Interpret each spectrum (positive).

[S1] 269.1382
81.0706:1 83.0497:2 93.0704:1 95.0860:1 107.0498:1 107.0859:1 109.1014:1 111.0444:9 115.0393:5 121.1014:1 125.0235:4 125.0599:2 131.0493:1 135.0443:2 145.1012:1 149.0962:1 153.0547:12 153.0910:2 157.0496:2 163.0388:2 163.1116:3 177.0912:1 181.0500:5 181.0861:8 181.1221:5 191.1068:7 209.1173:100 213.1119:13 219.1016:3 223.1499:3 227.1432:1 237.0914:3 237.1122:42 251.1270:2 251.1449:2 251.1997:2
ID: Composition C14H21O5+; not identified further. (p = 1.00). tR 605 s.
Peak formulas, by exact mass: 111.0444 = C6H7O2+ | 115.0393 = C5H7O3+ | 153.0547 = C8H9O3+ | 181.0500 = C9H9O4+ (loss of C5H12O) | 181.0861 = C10H13O3+ (loss of C4H8O2) | 181.1221 = C11H17O2+ (loss of C3H4O3) | 191.1068 = C12H15O2+ (loss of C2H6O3) | 209.1173 = C12H17O3+ (loss of C2H4O2) | 213.1119 = C11H17O4+ (loss of C3H4O) | 237.1122 = C13H17O4+ (loss of CH4O)

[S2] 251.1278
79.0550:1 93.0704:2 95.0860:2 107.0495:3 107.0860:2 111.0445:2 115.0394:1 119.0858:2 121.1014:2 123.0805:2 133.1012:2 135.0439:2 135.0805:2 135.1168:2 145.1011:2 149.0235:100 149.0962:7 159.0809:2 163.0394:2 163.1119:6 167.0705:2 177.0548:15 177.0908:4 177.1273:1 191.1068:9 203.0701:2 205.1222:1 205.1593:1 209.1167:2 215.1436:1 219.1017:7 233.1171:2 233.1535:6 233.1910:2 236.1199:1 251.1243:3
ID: Ion C14H19O4+, likely [M+H]+ of C14H18O4; structure open. Likely class: Benzene and substituted derivatives. (p = 0.93). tR 604 s.
Peak formulas, by exact mass: 149.0235 = C8H5O3+ | 149.0962 = C10H13O+ | 163.1119 = C11H15O+ (loss of C3H4O3) | 177.0548 = C10H9O3+ (loss of C4H10O) | 177.0908 = C11H13O2+ (loss of C3H6O2) | 191.1068 = C12H15O2+ (loss of C2H4O2) | 219.1017 = C13H15O3+ (loss of CH4O)

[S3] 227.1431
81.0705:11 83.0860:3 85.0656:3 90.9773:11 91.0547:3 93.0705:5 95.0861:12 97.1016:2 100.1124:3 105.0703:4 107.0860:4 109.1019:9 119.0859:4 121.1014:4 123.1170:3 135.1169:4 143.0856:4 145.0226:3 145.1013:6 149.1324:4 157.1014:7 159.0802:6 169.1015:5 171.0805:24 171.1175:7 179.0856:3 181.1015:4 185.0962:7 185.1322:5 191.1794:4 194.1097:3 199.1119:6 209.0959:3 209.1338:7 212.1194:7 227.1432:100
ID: Composition C16H19O+; not identified further. (p = 1.00). tR 604 s.
Peak formulas, by exact mass: 81.0705 = C6H9+ | 83.0860 = C6H11+ | 85.0656 = C5H9O+ | 91.0547 = C7H7+ | 93.0705 = C7H9+ | 95.0861 = C7H11+ | 97.1016 = C7H13+ | 105.0703 = C8H9+ | 107.0860 = C8H11+ | 109.1019 = C8H13+ | 119.0859 = C9H11+ | 121.1014 = C9H13+ | 123.1170 = C9H15+ | 135.1169 = C10H15+ (loss of C6H4O) | 143.0856 = C11H11+ (loss of C5H8O) | 145.1013 = C11H13+ (loss of C5H6O) | 159.0802 = C11H11O+ (loss of C5H8) | 169.1015 = C13H13+ (loss of C3H6O) | 171.0805 = C12H11O+ (loss of C4H8) | 171.1175 = C13H15+ (loss of C3H4O) | 179.0856 = C14H11+ (loss of C2H8O) | 181.1015 = C14H13+ (loss of C2H6O) | 185.0962 = C13H13O+ (loss of C3H6) | 185.1322 = C14H17+ (loss of C2H2O) | 194.1097 = C15H14+• | 199.1119 = C14H15O+ (loss of C2H4) | 209.1338 = C16H17+ (loss of H2O) | 212.1194 = C15H16O+• | 227.1432 = precursor

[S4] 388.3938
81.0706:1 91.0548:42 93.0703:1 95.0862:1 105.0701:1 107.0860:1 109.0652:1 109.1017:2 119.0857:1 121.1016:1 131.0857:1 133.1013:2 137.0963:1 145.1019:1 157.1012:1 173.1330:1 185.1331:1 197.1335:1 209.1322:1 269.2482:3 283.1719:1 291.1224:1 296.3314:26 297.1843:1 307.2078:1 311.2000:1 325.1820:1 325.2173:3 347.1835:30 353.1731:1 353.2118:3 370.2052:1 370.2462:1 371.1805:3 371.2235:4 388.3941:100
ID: No annotation. tR 604 s.

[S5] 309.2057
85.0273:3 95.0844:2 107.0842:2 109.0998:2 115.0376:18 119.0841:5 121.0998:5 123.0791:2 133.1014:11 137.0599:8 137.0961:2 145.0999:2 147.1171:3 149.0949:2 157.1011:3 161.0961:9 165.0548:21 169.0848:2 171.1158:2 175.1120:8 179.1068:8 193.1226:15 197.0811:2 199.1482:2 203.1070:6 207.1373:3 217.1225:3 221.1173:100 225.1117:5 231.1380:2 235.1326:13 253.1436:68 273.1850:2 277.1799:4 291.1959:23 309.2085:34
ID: Composition C18H29O4+; not identified further. (p = 0.98). tR 606 s.
Peak formulas, by exact mass: 133.1014 = C10H13+ | 137.0599 = C8H9O2+ | 161.0961 = C11H13O+ | 165.0548 = C9H9O3+ | 175.1120 = C12H15O+ | 179.1068 = C11H15O2+ | 193.1226 = C12H17O2+ | 221.1173 = C13H17O3+ (loss of C5H12O) | 253.1436 = C14H21O4+ (loss of C4H8) | 291.1959 = C18H27O3+ (loss of H2O) | 309.2085 = precursor

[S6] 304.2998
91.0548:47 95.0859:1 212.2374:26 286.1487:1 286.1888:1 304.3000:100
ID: [M]+ of C21H38N: Benzododecinium, CCCCCCCCCCCC[N+](C)(C)Cc1ccccc1, or an isomer much like it. Likely class: Benzene and substituted derivatives. (p = 0.97). tR 603 s.
Ranked candidates for C21H38N [M]+: Benzododecinium, CCCCCCCCCCCC[N+](C)(C)Cc1ccccc1, p=0.97 | something else, p=0.03
Peak formulas, by exact mass: 91.0548 = C7H7+ | 212.2374 = C14H30N+ (loss of C7H8) | 304.3000 = precursor

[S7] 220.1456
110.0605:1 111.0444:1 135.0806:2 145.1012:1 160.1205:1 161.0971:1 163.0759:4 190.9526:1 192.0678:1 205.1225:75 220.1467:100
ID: No confident match or formula. tR 605 s.

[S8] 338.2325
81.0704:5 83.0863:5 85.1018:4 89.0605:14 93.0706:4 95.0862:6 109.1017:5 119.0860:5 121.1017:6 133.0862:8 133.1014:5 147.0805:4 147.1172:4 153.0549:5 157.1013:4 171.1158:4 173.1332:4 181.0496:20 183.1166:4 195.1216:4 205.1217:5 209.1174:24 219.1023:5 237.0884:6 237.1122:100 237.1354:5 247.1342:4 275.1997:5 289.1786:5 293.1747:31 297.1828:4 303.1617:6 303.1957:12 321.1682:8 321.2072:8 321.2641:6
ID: Composition C19H32NO4+; not identified further. (p = 0.99). tR 603 s.
Peak formulas, by exact mass: 81.0704 = C6H9+ | 83.0863 = C6H11+ | 85.1018 = C6H13+ | 95.0862 = C7H11+ | 109.1017 = C8H13+ | 119.0860 = C9H11+ | 121.1017 = C9H13+ | 133.1014 = C10H13+ | 153.0549 = C8H9O3+ | 181.0496 = C9H9O4+ | 209.1174 = C12H17O3+ | 237.1122 = C13H17O4+ | 293.1747 = C17H25O4+ (loss of C2H7N) | 303.1957 = C19H27O3+ (loss of H2O + NH3) | 321.2072 = C19H29O4+ (loss of NH3)

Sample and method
Source given for the study: environmental samples
Mass spectrometer: Q Exactive
Preparation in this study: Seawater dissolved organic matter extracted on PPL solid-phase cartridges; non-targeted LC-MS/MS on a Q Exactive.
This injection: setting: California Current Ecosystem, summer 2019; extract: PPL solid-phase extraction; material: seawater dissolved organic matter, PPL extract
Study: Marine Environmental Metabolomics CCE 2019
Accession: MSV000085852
